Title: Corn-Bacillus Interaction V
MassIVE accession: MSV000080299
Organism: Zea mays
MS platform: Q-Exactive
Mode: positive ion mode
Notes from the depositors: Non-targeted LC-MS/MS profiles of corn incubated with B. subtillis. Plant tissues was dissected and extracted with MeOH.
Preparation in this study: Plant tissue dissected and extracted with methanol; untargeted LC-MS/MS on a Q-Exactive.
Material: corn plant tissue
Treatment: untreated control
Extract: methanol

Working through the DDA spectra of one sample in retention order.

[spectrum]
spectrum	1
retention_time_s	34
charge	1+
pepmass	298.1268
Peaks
85.029 / 15 "C4H5O2+"; 88.076 / 7 "C4H10NO+"; 91.054 / 15 "C7H7+"; 101.060 / 8 "C5H9O2+"; 108.044 / 6 "C6H6NO+";
120.081 / 36 "C8H10N+"; 121.065 / 14 "C8H9O+"; 130.065 / 12 "C9H8N+"; 131.059 / 15; 132.081 / 21 "C9H10N+";
132.102 / 64 "C6H14NO2+"; 133.106 / 10; 144.081 / 11 "C10H10N+"; 152.057 / 7; 156.081 / 13 "C11H10N+";
166.089 / 9; 198.092 / 17 "C13H12NO+"; 216.102 / 19 "C13H14NO2+"; 234.113 / 96 "C13H16NO3+"; 235.116 / 17;
244.097 / 9 "C14H14NO3+"; 252.123 / 15 "C13H18NO4+"; 262.107 / 95 "C14H16NO4+"; 263.111 / 20; 276.076 / 8;
280.118 / 100 "C14H18NO5+"; 281.121 / 21; 282.133 / 9
Interpretation: Likely formula C14H19NO6 ([M+H]+, ion C14H20NO6+). Class: Carboxylic acids and derivatives.
Structure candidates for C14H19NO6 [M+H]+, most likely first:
- O=C(O)C(Cc1ccccc1)NCC1(O)OCC(O)C1O: 0.24
- O=C(O)C(Cc1ccccc1)NCC(=O)C(O)C(O)CO: 0.19
- not listed: 0.57

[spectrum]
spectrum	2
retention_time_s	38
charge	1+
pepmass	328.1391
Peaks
85.029 / 19 "C4H5O2+"; 97.029 / 7 "C5H5O2+"; 120.081 / 6 "C8H10N+"; 127.039 / 6 "C6H7O3+"; 132.081 / 4 "C9H10N+";
148.039 / 5 "C8H6NO2+"; 150.055 / 7 "C8H8NO2+"; 166.086 / 4; 168.029 / 100 "C7H6NO4+"; 210.040 / 3;
264.123 / 6 "C14H18NO4+"; 292.118 / 10 "C15H18NO5+"; 310.128 / 13 "C15H20NO6+"
Interpretation: Likely formula C15H21NO7 ([M+H]+, ion C15H22NO7+).

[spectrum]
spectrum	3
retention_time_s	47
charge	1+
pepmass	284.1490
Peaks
105.070 / 40 "C8H9+"; 106.073 / 4; 134.096 / 21 "C9H12N+"; 248.128 / 16 "C14H18NO3+"; 249.131 / 3;
266.138 / 100 "C14H20NO4+"; 267.142 / 21; 284.149 / 7 "C14H22NO5+ precursor"
Interpretation: Level 3: related to the [M+H]+ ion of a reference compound, OCC(O)C(O)C(O)C(CO)NCCc1ccccc1, with -H2 (-2.0157 Da). Likely C14H21NO5, observed as [M+H]+. Suggests two fewer hydrogens (one more ring or double bond). The link is tentative.

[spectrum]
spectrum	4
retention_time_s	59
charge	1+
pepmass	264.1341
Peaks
84.961 / 5; 97.076 / 9 "C5H9N2+"; 98.977 / 4; 99.092 / 65 "C5H11N2+"; 100.039 / 7 "C4H6NO2+";
100.096 / 5; 105.070 / 9 "C8H9+"; 108.046 / 4 "C6H6NO+"; 110.060 / 9 "C6H8NO+"; 125.071 / 27 "C6H9N2O+";
134.062 / 4; 134.098 / 5; 138.055 / 12 "C7H8NO2+"; 140.071 / 21 "C7H10NO2+"; 150.057 / 4;
166.050 / 100 "C8H8NO3+"; 167.054 / 7; 178.050 / 36 "C9H8NO3+"; 179.056 / 4; 202.090 / 5;
221.096 / 8; 222.163 / 5; 222.995 / 4; 230.083 / 6; 234.038 / 6;
241.006 / 4; 247.107 / 12 "C13H15N2O3+"; 264.134 / 17 "C13H18N3O3+ precursor"
Interpretation: Likely formula C13H17N3O3 ([M+H]+, ion C13H18N3O3+).

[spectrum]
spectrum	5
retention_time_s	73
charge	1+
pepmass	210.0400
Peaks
84.961 / 8; 89.061 / 10; 95.050 / 10 "C6H7O+"; 103.075 / 16; 106.030 / 10;
108.046 / 10; 110.060 / 26 "C6H8NO+"; 111.033 / 8; 111.045 / 7; 126.056 / 10;
136.040 / 25 "C7H6NO2+"; 138.055 / 31 "C7H8NO2+"; 139.039 / 13 "C7H7O3+"; 149.011 / 12; 150.019 / 20 "C7H4NO3+";
154.052 / 8; 156.066 / 11; 164.035 / 23 "C8H6NO3+"; 165.042 / 29 "C8H7NO3+•"; 166.050 / 45 "C8H8NO3+";
167.022 / 48 "C7H5NO4+•"; 168.068 / 9; 182.045 / 100 "C8H8NO4+"; 186.968 / 8; 192.066 / 23;
192.102 / 15; 194.045 / 65; 210.040 / 83 "C9H8NO5+ precursor"
Interpretation: Tentative composition C9H8NO5+.

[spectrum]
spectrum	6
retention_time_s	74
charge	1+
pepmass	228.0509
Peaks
84.960 / 5; 86.097 / 50; 106.029 / 17 "C6H4NO+"; 108.046 / 12; 113.036 / 5;
116.071 / 89; 126.057 / 6; 128.952 / 6; 136.041 / 11; 141.102 / 16;
146.963 / 3; 149.013 / 9; 150.019 / 34 "C7H4NO3+"; 154.050 / 22 "C7H8NO3+"; 163.941 / 15;
165.042 / 11 "C8H7NO3+•"; 167.021 / 71 "C7H5NO4+•"; 168.027 / 6; 169.100 / 8; 170.084 / 7;
181.954 / 10; 182.045 / 100 "C8H8NO4+"; 183.049 / 12; 200.921 / 8; 210.040 / 68 "C9H8NO5+";
211.047 / 11 "C9H9NO5+•"; 211.108 / 24
Interpretation: Likely formula C9H9NO6 ([M+H]+, ion C9H10NO6+).

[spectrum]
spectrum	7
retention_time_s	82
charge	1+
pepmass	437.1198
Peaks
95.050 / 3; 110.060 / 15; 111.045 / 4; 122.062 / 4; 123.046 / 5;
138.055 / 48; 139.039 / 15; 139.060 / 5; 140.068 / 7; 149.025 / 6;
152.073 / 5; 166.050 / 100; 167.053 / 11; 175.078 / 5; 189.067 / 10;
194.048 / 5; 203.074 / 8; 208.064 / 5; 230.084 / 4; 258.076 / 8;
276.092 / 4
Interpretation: Not annotated.

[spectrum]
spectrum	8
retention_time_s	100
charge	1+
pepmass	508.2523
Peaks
86.097 / 17 "C5H12N+"; 110.071 / 100 "C5H8N3+"; 111.075 / 6; 112.113 / 3; 129.140 / 4;
138.068 / 3; 156.079 / 3; 163.041 / 5; 209.104 / 7 "C9H13N4O2+"; 227.114 / 24 "C9H15N4O3+";
364.124 / 3; 391.210 / 12 "C18H27N6O4+"; 392.219 / 3; 419.204 / 10 "C19H27N6O5+"; 420.215 / 4;
508.252 / 40 "C22H34N7O7+ precursor"
Interpretation: Likely formula C22H33N7O7 ([M+H]+, ion C22H34N7O7+). Class: Polypeptides.
Structure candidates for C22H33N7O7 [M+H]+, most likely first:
- CCC(C)C(NC(=O)CNC(=O)C1CCC(=O)N1)C(=O)NC(Cc1cnc[nH]1)C(=O)NC(C)C(=O)O (in silico): 0.21
- not listed: 0.79

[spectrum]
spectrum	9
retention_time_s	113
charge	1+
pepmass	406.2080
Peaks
93.070 / 3; 107.086 / 4 "C8H11+"; 121.065 / 9 "C8H9O+"; 121.101 / 4; 130.050 / 4;
131.086 / 49 "C10H11+"; 132.089 / 6; 145.101 / 10 "C11H13+"; 147.044 / 9 "C9H7O2+"; 149.096 / 17 "C10H13O+";
153.055 / 3; 156.087 / 3; 156.102 / 3; 162.022 / 8; 163.112 / 8 "C11H15O+";
165.091 / 3; 177.055 / 4; 178.053 / 5; 191.107 / 24 "C12H15O2+"; 192.110 / 4;
199.037 / 7; 209.090 / 4; 209.118 / 100 "C12H17O3+"; 210.121 / 17; 259.111 / 18;
260.115 / 3; 323.196 / 6
Interpretation: Likely formula C18H28O9 ([M+NH4]+, ion C18H32NO9+). Class: Fatty Acyls.
Structure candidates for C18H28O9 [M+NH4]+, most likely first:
- CC=CC(CC1C(=O)CCC1CC(=O)O)OC1OC(CO)C(O)C(O)C1O: 0.14
- beta-Glucopyranosyl-11-hydroxyjasmonic acid, CC(C=CCC1C(=O)CCC1CC(=O)O)OC1OC(CO)C(O)C(O)C1O: 0.14
- O=C(O)CC1CCC(=O)C1CCC=CCOC1OC(CO)C(O)C(O)C1O: 0.09
- O=C(O)CC1CCC(=O)C1CC=CCCOC1C(CO)OC(O)C(O)C1O: 0.05
- not listed: 0.58

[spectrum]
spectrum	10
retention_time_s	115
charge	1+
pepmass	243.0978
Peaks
86.097 / 5 "C5H12N+"; 110.060 / 13 "C6H8NO+"; 122.060 / 5 "C7H8NO+"; 123.044 / 3; 138.055 / 45 "C7H8NO2+";
139.058 / 4; 150.992 / 4; 166.050 / 100 "C8H8NO3+"; 167.054 / 10; 194.045 / 9 "C9H8NO4+";
226.071 / 5 "C10H12NO5+"
Interpretation: Likely formula C10H11NO5 ([M+NH4]+, ion C10H15N2O5+).
Structure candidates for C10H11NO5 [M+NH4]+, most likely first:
- HDMBOA, COc1ccc2c(c1)OC(O)C(=O)N2OC: 0.19
- COC(=O)C(=O)Nc1cc(OC)ccc1O (in silico): 0.03
- not listed: 0.78

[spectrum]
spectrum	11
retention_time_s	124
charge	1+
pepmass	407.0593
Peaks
85.029 / 4; 117.034 / 5 "C8H5O+"; 145.029 / 42 "C9H5O2+"; 146.032 / 4; 166.050 / 4;
177.055 / 97 "C10H9O3+"; 178.059 / 13; 199.037 / 100 "C10H8NaO3+"; 200.040 / 13; 231.011 / 25 "C6H8NaO8+";
407.059 / 3 "C16H16NaO11+ precursor"
Interpretation: Likely formula C16H16O11 ([M+Na]+, ion C16H16NaO11+).
Structure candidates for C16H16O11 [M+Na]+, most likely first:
- 2-Feruloylhydroxycitric acid, COc1cc(C=CC(=O)OC(C(=O)O)C(O)(CC(=O)O)C(=O)O)ccc1O: 0.45
- not listed: 0.55

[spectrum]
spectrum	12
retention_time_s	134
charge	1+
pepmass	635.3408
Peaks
86.097 / 22 "C5H12N+"; 98.061 / 4 "C5H8NO+"; 126.055 / 8 "C6H8NO2+"; 167.120 / 3; 183.149 / 6 "C10H19N2O+";
195.116 / 6 "C15H15+"; 199.108 / 5 "C9H15N2O3+"; 211.147 / 6 "C16H19+"; 217.119 / 58; 218.122 / 6;
296.160 / 12 "C14H22N3O4+"; 297.167 / 3; 314.171 / 100 "C14H24N3O5+"; 315.174 / 19; 391.235 / 5;
419.237 / 4; 427.255 / 7 "C20H35N4O6+"; 617.345 / 3
Interpretation: Likely formula C30H46N6O9 ([M+H]+, ion C30H47N6O9+). Class: Polypeptides.
Structure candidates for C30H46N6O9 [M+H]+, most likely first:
- CC(C)CC(NC(=O)C1CCCN1C(=O)C1CCC(=O)N1)C(=O)N1CCCC1C(=O)N1CCCC1C(=O)NC(C(=O)O)C(C)O (in silico): 0.13
- CCC(C)C(NC(=O)C1CCCN1C(=O)C1CCC(=O)N1)C(=O)N1CCCC1C(=O)N1CCCC1C(=O)NC(C(=O)O)C(C)O (in silico): 0.03
- not listed: 0.84

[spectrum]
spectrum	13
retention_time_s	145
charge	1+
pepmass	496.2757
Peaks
85.029 / 3; 86.097 / 7 "C5H12N+"; 115.088 / 5; 166.052 / 7; 177.057 / 5;
183.077 / 10 "C8H11N2O3+"; 183.149 / 61 "C10H19N2O+"; 184.155 / 6; 211.147 / 6 "C16H19+"; 238.122 / 6 "C16H16NO+";
249.984 / 9; 266.113 / 61 "C12H16N3O4+"; 267.117 / 10; 283.158 / 6; 351.203 / 100 "C17H27N4O4+";
352.206 / 24; 379.197 / 15 "C18H27N4O5+"
Interpretation: Likely formula C23H37N5O7 ([M+H]+, ion C23H38N5O7+). Class: Polypeptides.
Structure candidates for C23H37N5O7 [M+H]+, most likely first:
- CCC(C)C(NC(=O)C1CCCN1C(=O)CNC(=O)C1CCC(=O)N1)C(=O)NC(C(=O)O)C(C)C (in silico): 0.15
- CC(C)CC(NC(=O)C1CCCN1C(=O)CNC(=O)C1CCC(=O)N1)C(=O)NC(C(=O)O)C(C)C (in silico): 0.04
- not listed: 0.81

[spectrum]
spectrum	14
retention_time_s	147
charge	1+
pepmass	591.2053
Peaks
85.029 / 5 "C4H5O2+"; 86.060 / 5; 89.060 / 10 "C4H9O2+"; 95.011 / 5 "C3H4NaO2+"; 103.039 / 3 "C4H7O3+";
113.021 / 5 "C3H6NaO3+"; 133.086 / 7 "C6H13O3+"; 185.042 / 14 "C6H10NaO5+"; 201.037 / 7 "C6H10NaO6+"; 203.053 / 6 "C6H12NaO6+";
217.047 / 3 "C10H10NaO4+"; 232.071 / 34 "C11H13NaO4+•"; 233.076 / 6; 283.060 / 5; 298.071 / 21;
299.079 / 3; 311.055 / 4; 313.070 / 4; 328.082 / 7; 352.082 / 5 "C16H16O9+•";
365.122 / 3; 379.081 / 4; 381.117 / 6; 397.092 / 9 "C19H18NaO8+"; 407.140 / 2;
414.118 / 5 "C18H22O11+•"; 444.137 / 3; 591.205 / 100 "C27H36NaO13+ precursor"
Interpretation: Likely formula C27H36O13 ([M+Na]+, ion C27H36NaO13+).
Structure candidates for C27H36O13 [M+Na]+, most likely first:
- Guaiacylglycerol beta-sinapyl ether 7-O-glucoside, COc1cc(C(OC2OC(CO)C(O)C(O)C2O)C(CO)Oc2c(OC)cc(C=CCO)cc2OC)ccc1O: 0.14
- Citrusin B, COc1cc(C(O)C(CO)Oc2c(OC)cc(C=CCO)cc2OC)ccc1OC1OC(CO)C(O)C(O)C1O: 0.09
- not listed: 0.77

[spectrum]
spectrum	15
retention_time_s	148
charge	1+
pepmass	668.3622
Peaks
86.097 / 8 "C5H12N+"; 167.082 / 14 "C8H11N2O2+"; 184.111 / 9; 195.079 / 9; 201.126 / 6;
212.103 / 60 "C9H14N3O3+"; 213.108 / 5; 229.155 / 100 "C11H21N2O3+"; 230.162 / 16 "C9H20N5O2+"; 309.151 / 3;
331.081 / 10; 440.252 / 38; 441.252 / 12
Interpretation: Likely formula C30H49N7O10 ([M+H]+, ion C30H50N7O10+). Class: Peptidomimetics.

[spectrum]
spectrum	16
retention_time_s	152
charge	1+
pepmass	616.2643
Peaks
84.081 / 18; 93.035 / 6; 106.043 / 7; 121.066 / 10; 125.061 / 7;
138.057 / 9; 140.070 / 21; 144.066 / 16; 149.060 / 36 "C9H9O2+"; 153.091 / 14 "C9H13O2+";
166.052 / 9; 177.055 / 28 "C10H9O3+"; 181.086 / 25 "C10H13O3+"; 209.081 / 100 "C11H13O4+"; 210.085 / 11;
217.137 / 6; 283.060 / 11 "C16H11O5+"; 299.060 / 7 "C9H15O11+"; 311.057 / 3; 313.071 / 10 "C17H13O6+";
331.099 / 11 "C24H13NO+•"; 356.077 / 24; 410.086 / 11 "C18H18O11+•"; 427.004 / 7; 447.353 / 3;
525.041 / 5
Interpretation: The ion is C28H42NO14+.

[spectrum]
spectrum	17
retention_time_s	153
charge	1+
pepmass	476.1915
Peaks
85.029 / 8 "C4H5O2+"; 121.065 / 14 "C8H9O+"; 145.028 / 16 "C9H5O2+"; 177.055 / 100 "C10H9O3+"; 178.058 / 11;
303.050 / 3; 314.138 / 64 "C18H20NO4+"; 315.141 / 15
Interpretation: Likely formula C24H29NO9 ([M+H]+, ion C24H30NO9+). Class: Organooxygen compounds.
Structure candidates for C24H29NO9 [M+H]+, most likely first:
- COc1cc(C=CC(=O)NCCc2ccc(O)cc2)ccc1OC1OC(CO)C(O)C(O)C1O: 0.47
- N-feruloyl tyramine-4-O-glucoside, COc1cc(C=CC(=O)NCCc2ccc(OC3OC(CO)C(O)C(O)C3O)cc2)ccc1O: 0.30
- not listed: 0.23

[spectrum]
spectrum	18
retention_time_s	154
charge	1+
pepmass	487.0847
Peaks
185.042 / 15 "C6H10NaO5+"; 186.046 / 1; 324.024 / 13 "C15H9NaO7+•"; 325.031 / 26 "C15H10NaO7+"; 326.035 / 5;
487.085 / 100 "C21H20NaO12+ precursor"
Interpretation: The ion is C21H20NaO12+. Class: Flavonoids.

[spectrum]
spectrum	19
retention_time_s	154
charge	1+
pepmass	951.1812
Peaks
185.042 / 7 "C6H10NaO5+"; 324.024 / 5; 325.031 / 12 "C15H10NaO7+"; 487.085 / 100; 488.088 / 25;
489.090 / 3
Interpretation: The ion is C42H40NaO24+. Class: Flavonoids.

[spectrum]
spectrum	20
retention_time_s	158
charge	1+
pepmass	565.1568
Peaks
85.029 / 15 "C4H5O2+"; 121.030 / 15; 127.041 / 15; 138.055 / 18; 166.050 / 43;
194.045 / 32; 273.040 / 29 "C14H9O6+"; 295.060 / 26 "C17H11O5+"; 301.034 / 100 "C15H9O7+"; 307.065 / 21 "C11H15O10+";
325.076 / 15 "C11H17O11+"; 337.074 / 13; 349.070 / 23; 361.078 / 13 "C14H17O11+"; 379.083 / 35;
391.081 / 55; 392.092 / 14; 409.093 / 34; 410.104 / 12 "C15H22O13+•"; 421.099 / 12 "C16H21O13+";
463.107 / 18 "C18H23O14+"; 475.105 / 19 "C26H19O9+"; 481.114 / 46 "C25H21O10+"; 493.114 / 36 "C26H21O10+"; 494.125 / 14;
511.123 / 48 "C26H23O11+"; 512.136 / 13; 529.137 / 24 "C26H25O12+"
Interpretation: Likely formula C26H28O14 ([M+H]+, ion C26H29O14+).

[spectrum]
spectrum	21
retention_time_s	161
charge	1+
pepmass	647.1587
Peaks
84.082 / 3; 86.097 / 2; 138.057 / 3; 140.071 / 3; 150.056 / 2;
166.052 / 8; 168.068 / 5; 194.045 / 13; 195.053 / 2; 195.815 / 1;
241.090 / 1; 272.051 / 1; 285.318 / 2; 287.059 / 2; 331.100 / 28 "C12H20NaO9+";
332.108 / 2; 338.040 / 12 "C16H11NaO7+•"; 339.050 / 5 "C18H11O7+"; 377.018 / 10; 395.035 / 2 "C18H12NaO9+";
450.031 / 2; 503.056 / 2; 527.060 / 2; 594.237 / 2; 647.160 / 100 "C28H32NaO16+ precursor"
Interpretation: isorhamnetin-3-O-rutinoside, COc1cc(-c2oc3cc(O)cc(O)c3c(=O)c2OC2OC(COC3OC(C)C(O)C(O)C3O)C(O)C(O)C2O)ccc1O or a close isomer (C28H32O16, [M+Na]+). Class: Flavonoids.
Structure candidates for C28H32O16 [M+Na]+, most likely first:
- isorhamnetin-3-O-rutinoside, COc1cc(-c2oc3cc(O)cc(O)c3c(=O)c2OC2OC(COC3OC(C)C(O)C(O)C3O)C(O)C(O)C2O)ccc1O: 0.10
- Isorhamnetin 3-O-neohesperidoside, COc1cc(-c2oc3cc(O)cc(O)c3c(=O)c2OC2OC(CO)C(O)C(O)C2OC2OC(C)C(O)C(O)C2O)ccc1O: 0.06
- Tamarixetin 3-robinobioside, COc1ccc(-c2oc3cc(O)cc(O)c3c(=O)c2OC2OC(COC3OC(C)C(O)C(O)C3O)C(O)C(O)C2O)cc1O: 0.05
- 7-O-Methylrutin, COc1cc(O)c2c(=O)c(OC3OC(COC4OC(C)C(O)C(O)C4O)C(O)C(O)C3O)c(-c3ccc(O)c(O)c3)oc2c1: 0.03
- not listed: 0.76

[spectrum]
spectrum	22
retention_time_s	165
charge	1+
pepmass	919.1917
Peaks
185.042 / 5 "C6H10NaO5+"; 308.028 / 4; 309.036 / 11 "C15H10NaO6+"; 471.027 / 4; 471.090 / 100;
472.093 / 26
Interpretation: The ion is C42H40NaO22+. Class: Flavonoids.
